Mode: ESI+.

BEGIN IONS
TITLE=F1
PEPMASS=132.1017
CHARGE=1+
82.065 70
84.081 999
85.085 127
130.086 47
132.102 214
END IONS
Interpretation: Likely formula C6H13NO2 ([M+H]+, ion C6H14NO2+). (p = 0.98). Elutes at 0.3 min.
Peak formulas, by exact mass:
  132.102: precursor
  84.081: C5H10N+ (loss of CH4O2)
  82.065: C5H8N+ (loss of CH6O2)
Structure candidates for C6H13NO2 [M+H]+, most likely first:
  4-(2-Hydroxyethyl)morpholine, OCCN1CCOCC1 0.12
  something else 0.88

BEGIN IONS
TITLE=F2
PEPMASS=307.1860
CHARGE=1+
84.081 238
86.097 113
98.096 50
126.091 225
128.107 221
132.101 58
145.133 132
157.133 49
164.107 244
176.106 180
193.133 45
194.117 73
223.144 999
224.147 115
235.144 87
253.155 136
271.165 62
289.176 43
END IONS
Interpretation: Likely formula C13H26N2O6 ([M+H]+, ion C13H27N2O6+). Likely class: Organooxygen compounds. (p = 0.97). Elutes at 0.3 min.
Peak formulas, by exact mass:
  289.176: C13H25N2O5+ (loss of H2O)
  271.165: C13H23N2O4+ (loss of 2 H2O)
  253.155: C13H21N2O3+ (loss of 3 H2O)
  235.144: C13H19N2O2+ (loss of H8O4)
  223.144: C12H19N2O2+ (loss of CH8O4)
  194.117: C11H16NO2+ (loss of C2H11NO4)
  193.133: C11H17N2O+ (loss of C2H10O5)
  176.106: C11H14NO+ (loss of C2H13NO5)
  164.107: C10H14NO+ (loss of C3H13NO5)
  157.133: C8H17N2O+ (loss of C5H10O5)
  145.133: C7H17N2O+ (loss of C6H10O5)
  132.101: C6H14NO2+ (loss of C7H13NO4)
  128.107: C7H14NO+ (loss of C6H13NO5)
  126.091: C7H12NO+ (loss of C6H15NO5)
  98.096: C6H12N+
  86.097: C5H12N+
  84.081: C5H10N+
Structure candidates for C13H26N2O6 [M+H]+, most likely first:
  CC(=O)NCCCCCNCC(=O)C(O)C(O)C(O)CO (in silico) 0.18
  CC(=O)NCCCCCNCC1(O)OC(CO)C(O)C1O (in silico) 0.03
  something else 0.79

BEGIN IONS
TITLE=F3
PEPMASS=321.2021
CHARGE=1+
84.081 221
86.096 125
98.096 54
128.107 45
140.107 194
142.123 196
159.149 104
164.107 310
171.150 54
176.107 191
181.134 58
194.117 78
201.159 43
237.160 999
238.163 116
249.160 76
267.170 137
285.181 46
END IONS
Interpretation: Likely formula C14H28N2O6 ([M+H]+, ion C14H29N2O6+). (p = 0.95). Elutes at 0.4 min.
Peak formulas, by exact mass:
  285.181: C14H25N2O4+ (loss of 2 H2O)
  267.170: C14H23N2O3+ (loss of 3 H2O)
  249.160: C14H21N2O2+ (loss of H8O4)
  237.160: C13H21N2O2+ (loss of CH8O4)
  201.159: C10H21N2O2+ (loss of C4H8O4)
  194.117: C11H16NO2+ (loss of C3H13NO4)
  176.107: C11H14NO+ (loss of C3H15NO5)
  171.150: C9H19N2O+ (loss of C5H10O5)
  164.107: C10H14NO+ (loss of C4H15NO5)
  159.149: C8H19N2O+ (loss of C6H10O5)
  142.123: C8H16NO+ (loss of C6H13NO5)
  140.107: C8H14NO+ (loss of C6H15NO5)
  128.107: C7H14NO+ (loss of C7H15NO5)
  98.096: C6H12N+
  86.096: C5H12N+
  84.081: C5H10N+
Structure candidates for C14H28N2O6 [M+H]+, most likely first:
  CCC(=O)NCCCCCNCC(=O)C(O)C(O)C(O)CO (in silico) 0.20
  something else 0.80

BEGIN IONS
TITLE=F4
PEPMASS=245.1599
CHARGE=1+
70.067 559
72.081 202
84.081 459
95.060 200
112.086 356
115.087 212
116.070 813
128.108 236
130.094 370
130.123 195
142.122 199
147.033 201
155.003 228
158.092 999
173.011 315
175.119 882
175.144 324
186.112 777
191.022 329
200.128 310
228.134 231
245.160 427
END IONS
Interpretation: Likely formula C10H20N4O3 ([M+H]+, ion C10H21N4O3+). Likely class: Carboxylic acids and derivatives. (p = 0.91). Elutes at 0.5 min.
Peak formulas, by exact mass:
  245.160: precursor
  228.134: C10H18N3O3+ (loss of NH3)
  186.112: C9H16NO3+ (loss of CH5N3)
  175.144: C8H19N2O2+ (loss of C2H2N2O)
  175.119: C6H15N4O2+ (loss of C4H6O)
  158.092: C6H12N3O2+ (loss of C4H9NO)
  142.122: C8H16NO+ (loss of C2H5N3O2)
  130.123: C7H16NO+ (loss of C3H5N3O2)
  128.108: C7H14NO+ (loss of C3H7N3O2)
  116.070: C5H10NO2+ (loss of C5H11N3O)
  115.087: C5H11N2O+ (loss of C5H10N2O2)
  112.086: C5H10N3+ (loss of C5H11NO3)
  95.060: C5H7N2+ (loss of C5H14N2O3)
  84.081: C5H10N+ (loss of C5H11N3O3)
  72.081: C4H10N+ (loss of C6H11N3O3)
  70.067: C4H8N+ (loss of C6H13N3O3)

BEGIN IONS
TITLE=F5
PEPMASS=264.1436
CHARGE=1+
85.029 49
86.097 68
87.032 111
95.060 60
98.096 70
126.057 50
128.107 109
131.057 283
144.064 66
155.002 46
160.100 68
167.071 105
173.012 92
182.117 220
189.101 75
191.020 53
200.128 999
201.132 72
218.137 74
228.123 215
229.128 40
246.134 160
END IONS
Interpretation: Likely formula C11H21NO6 ([M+H]+, ion C11H22NO6+). Likely class: Carboxylic acids and derivatives. (p = 0.95). Elutes at 0.5 min.
Peak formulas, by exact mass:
  246.134: C11H20NO5+ (loss of H2O)
  228.123: C11H18NO4+ (loss of 2 H2O)
  218.137: C10H20NO4+ (loss of CH2O2)
  200.128: C10H18NO3+ (loss of CH2O2 + H2O)
  182.117: C10H16NO2+ (loss of CH6O4)
  167.071: C9H11O3+ (loss of C2H11NO3)
  144.064: C6H10NO3+ (loss of C5H12O3)
  128.107: C7H14NO+ (loss of C4H8O5)
  126.057: C6H8NO2+ (loss of C5H14O4)
  98.096: C6H12N+ (loss of C5H10O6)
  86.097: C5H12N+ (loss of C6H10O6)
  85.029: C4H5O2+ (loss of C7H17NO4)
Structure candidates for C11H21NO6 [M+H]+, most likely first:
  CC(C)CC(NCC(=O)C(O)C(O)CO)C(=O)O 0.19
  CC(C)CC(NCC1(O)OCC(O)C1O)C(=O)O (in silico) 0.16
  something else 0.65

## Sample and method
Organism: Homo sapiens
Instrument: impact
Study design: Untargeted LC-MS/MS metabolomics of human urine and stool samples from people with type 1 diabetes and non-diabetic controls, with normal or overweight status. The design supports comparing disease groups and body-weight groups.
Method: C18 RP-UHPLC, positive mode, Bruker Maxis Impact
Material: Stool
Data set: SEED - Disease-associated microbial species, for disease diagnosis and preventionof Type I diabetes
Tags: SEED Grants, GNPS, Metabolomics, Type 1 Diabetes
